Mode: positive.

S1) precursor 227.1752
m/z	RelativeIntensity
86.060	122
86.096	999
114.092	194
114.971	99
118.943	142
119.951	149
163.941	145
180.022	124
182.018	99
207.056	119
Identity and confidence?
Composition C12H23N2O2+; not identified further. Class: Carboxylic acids and derivatives. Elutes at 625 s.

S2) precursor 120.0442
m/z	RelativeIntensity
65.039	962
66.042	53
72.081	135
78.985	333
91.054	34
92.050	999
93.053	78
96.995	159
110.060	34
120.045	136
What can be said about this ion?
Composition C7H6NO+; not identified further. Elutes at 626 s.

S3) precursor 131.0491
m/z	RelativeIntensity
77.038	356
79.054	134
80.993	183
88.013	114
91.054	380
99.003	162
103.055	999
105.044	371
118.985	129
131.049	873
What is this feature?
Composition C9H7O+; not identified further. Elutes at 628 s.

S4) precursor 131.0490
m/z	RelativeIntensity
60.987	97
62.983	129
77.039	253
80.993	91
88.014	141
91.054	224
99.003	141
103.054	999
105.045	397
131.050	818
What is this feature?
Composition C9H7O+; not identified further. Elutes at 630 s.

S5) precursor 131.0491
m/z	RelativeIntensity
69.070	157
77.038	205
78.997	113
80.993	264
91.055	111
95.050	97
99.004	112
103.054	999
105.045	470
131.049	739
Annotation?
Composition C9H7O+; not identified further. Elutes at 632 s.

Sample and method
Source: Pseudomonas aurantiaca
Mass spectrometer: maXis
Preparation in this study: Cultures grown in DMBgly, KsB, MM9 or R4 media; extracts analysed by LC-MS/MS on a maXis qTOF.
Strain: PB-St2
Medium: KsB
Study: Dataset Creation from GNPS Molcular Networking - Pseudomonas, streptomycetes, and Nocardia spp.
